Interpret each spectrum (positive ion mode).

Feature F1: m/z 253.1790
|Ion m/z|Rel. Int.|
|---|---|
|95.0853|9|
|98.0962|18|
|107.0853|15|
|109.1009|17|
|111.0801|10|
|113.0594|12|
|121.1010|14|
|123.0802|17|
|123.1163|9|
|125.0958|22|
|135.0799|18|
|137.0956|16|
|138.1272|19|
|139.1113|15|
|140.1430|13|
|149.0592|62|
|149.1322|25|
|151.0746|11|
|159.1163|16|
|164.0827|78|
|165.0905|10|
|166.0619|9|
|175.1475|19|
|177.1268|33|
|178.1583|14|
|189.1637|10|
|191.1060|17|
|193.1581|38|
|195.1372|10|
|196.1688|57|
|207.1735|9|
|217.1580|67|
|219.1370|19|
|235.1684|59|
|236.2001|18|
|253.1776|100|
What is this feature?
C15H25O3+; most likely C15H24O3 as [M+H]+. No structure assigned. Estimated probability 0.94. tR 424 s.
Fragment ions: m/z 253.1776 C15H25O3+ (precursor) | m/z 235.1684 C15H23O2+ (H2O lost) | m/z 219.1370 C14H19O2+ (CH6O lost) | m/z 217.1580 C15H21O+ (2 H2O lost) | m/z 207.1735 C14H23O+ (CH2O2 lost) | m/z 195.1372 C12H19O2+ (C3H6O lost) | m/z 193.1581 C13H21O+ (C2H4O2 lost) | m/z 191.1060 C12H15O2+ (C3H10O lost) | m/z 189.1637 C14H21+ (CH2O2 + H2O lost) | m/z 177.1268 C12H17O+ (C3H8O2 lost) | m/z 175.1475 C13H19+ (C2H6O3 lost) | m/z 165.0905 C10H13O2+ (C5H12O lost) | m/z 164.0827 C10H12O2+• | m/z 159.1163 C12H15+ (C3H10O3 lost) | m/z 151.0746 C9H11O2+ | m/z 149.1322 C11H17+ | m/z 139.1113 C9H15O+ | m/z 137.0956 C9H13O+ | m/z 135.0799 C9H11O+ | m/z 125.0958 C8H13O+ | m/z 123.1163 C9H15+ | m/z 123.0802 C8H11O+ | m/z 121.1010 C9H13+ | m/z 113.0594 C6H9O2+ | m/z 111.0801 C7H11O+ | m/z 109.1009 C8H13+ | m/z 107.0853 C8H11+ | m/z 95.0853 C7H11+

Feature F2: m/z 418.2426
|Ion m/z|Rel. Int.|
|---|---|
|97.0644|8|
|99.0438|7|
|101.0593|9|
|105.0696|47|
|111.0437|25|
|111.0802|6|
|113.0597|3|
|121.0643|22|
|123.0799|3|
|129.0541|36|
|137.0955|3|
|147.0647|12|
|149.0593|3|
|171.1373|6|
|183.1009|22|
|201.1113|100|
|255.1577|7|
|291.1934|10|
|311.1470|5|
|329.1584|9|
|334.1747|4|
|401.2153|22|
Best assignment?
The ion is C20H36NO8+. Estimated probability 1.00. tR 456 s.
Fragment ions: m/z 401.2153 C20H33O8+ (NH3 lost) | m/z 329.1584 C16H25O7+ (C4H11NO lost) | m/z 291.1934 C18H27O3+ | m/z 255.1577 C14H23O4+ | m/z 201.1113 C10H17O4+ | m/z 183.1009 C10H15O3+ | m/z 171.1373 C10H19O2+ | m/z 147.0647 C6H11O4+ | m/z 129.0541 C6H9O3+ | m/z 121.0643 C8H9O+ | m/z 111.0802 C7H11O+ | m/z 111.0437 C6H7O2+ | m/z 105.0696 C8H9+ | m/z 101.0593 C5H9O2+ | m/z 99.0438 C5H7O2+ | m/z 97.0644 C6H9O+

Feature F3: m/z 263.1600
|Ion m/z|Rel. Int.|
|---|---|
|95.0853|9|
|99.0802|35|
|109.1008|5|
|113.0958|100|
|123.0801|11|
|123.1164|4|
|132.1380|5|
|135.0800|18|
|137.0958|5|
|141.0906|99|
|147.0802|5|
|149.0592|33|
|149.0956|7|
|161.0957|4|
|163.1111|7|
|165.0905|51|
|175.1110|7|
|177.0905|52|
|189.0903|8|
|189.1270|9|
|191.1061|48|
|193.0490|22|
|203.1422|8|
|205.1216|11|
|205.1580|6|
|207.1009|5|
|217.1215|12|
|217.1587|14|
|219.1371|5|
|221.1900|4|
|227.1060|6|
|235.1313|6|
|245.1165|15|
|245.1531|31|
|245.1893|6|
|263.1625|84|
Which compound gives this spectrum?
The ion is C14H24NaO3+. This ion alone may not settle the call. Estimated probability 0.94. tR 543 s.
Fragment ions: m/z 263.1625 C14H24NaO3+ (precursor) | m/z 235.1313 C12H20NaO3+ (C2H4 lost) | m/z 205.1580 C14H21O+ (H3NaO2 lost) | m/z 203.1422 C14H19O+ (H5NaO2 lost) | m/z 189.1270 C13H17O+ (CH7NaO2 lost) | m/z 175.1110 C12H15O+ (C2H9NaO2 lost) | m/z 165.0905 C10H13O2+ (C4H11NaO lost) | m/z 163.1111 C11H15O+ | m/z 149.0956 C10H13O+ | m/z 141.0906 C8H13O2+ | m/z 137.0958 C9H13O+ | m/z 135.0800 C9H11O+ | m/z 123.0801 C8H11O+ | m/z 113.0958 C7H13O+ | m/z 109.1008 C8H13+ | m/z 99.0802 C6H11O+ | m/z 95.0853 C7H11+

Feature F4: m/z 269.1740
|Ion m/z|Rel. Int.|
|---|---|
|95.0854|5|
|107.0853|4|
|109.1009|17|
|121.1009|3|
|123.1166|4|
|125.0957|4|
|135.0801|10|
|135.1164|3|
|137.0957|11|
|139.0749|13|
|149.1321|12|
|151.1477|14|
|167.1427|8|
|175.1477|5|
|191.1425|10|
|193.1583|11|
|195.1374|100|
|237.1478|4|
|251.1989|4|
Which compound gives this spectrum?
C15H25O4+; most likely C15H24O4 as [M+H]+. No structure assigned. Estimated probability 0.91. tR 580 s.
Fragment ions: m/z 195.1374 C12H19O2+ (C3H6O2 lost) | m/z 193.1583 C13H21O+ (C2H4O3 lost) | m/z 191.1425 C13H19O+ (C2H6O3 lost) | m/z 175.1477 C13H19+ (C2H6O4 lost) | m/z 167.1427 C11H19O+ | m/z 151.1477 C11H19+ | m/z 149.1321 C11H17+ | m/z 139.0749 C8H11O2+ | m/z 137.0957 C9H13O+ | m/z 135.0801 C9H11O+ | m/z 125.0957 C8H13O+ | m/z 109.1009 C8H13+ | m/z 107.0853 C8H11+ | m/z 95.0854 C7H11+

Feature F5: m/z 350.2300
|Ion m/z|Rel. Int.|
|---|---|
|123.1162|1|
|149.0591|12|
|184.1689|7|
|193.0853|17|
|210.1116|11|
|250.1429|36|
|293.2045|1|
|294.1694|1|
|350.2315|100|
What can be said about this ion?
C20H32NO4+; most likely C20H31NO4 as [M+H]+. No structure assigned. Estimated probability 0.75. tR 590 s.
Possible structures for C20H31NO4 [M+H]+ (probability): CC(=O)c1ccc(OCC(O)CN2C(C)(C)CC(O)CC2(C)C)cc1 15% | CC(=O)c1ccccc1OCC(O)CN1C(C)(C)CC(O)CC1(C)C 5% | none of these 80%
Fragment ions: m/z 350.2315 C20H32NO4+ (precursor) | m/z 294.1694 C16H24NO4+ (C4H8 lost) | m/z 250.1429 C14H20NO3+ | m/z 210.1116 C11H16NO3+ | m/z 193.0853 C11H13O3+ | m/z 184.1689 C11H22NO+ | m/z 149.0591 C9H9O2+

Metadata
Organism or sample type: Homo sapiens
MS platform: LTQ Orbitrap Velos
Study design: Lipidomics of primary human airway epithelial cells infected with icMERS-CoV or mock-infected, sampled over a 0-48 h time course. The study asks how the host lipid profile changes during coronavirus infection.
Treatment: mock infection
Time: 36 h
Material: primary human airway epithelial cells
Method: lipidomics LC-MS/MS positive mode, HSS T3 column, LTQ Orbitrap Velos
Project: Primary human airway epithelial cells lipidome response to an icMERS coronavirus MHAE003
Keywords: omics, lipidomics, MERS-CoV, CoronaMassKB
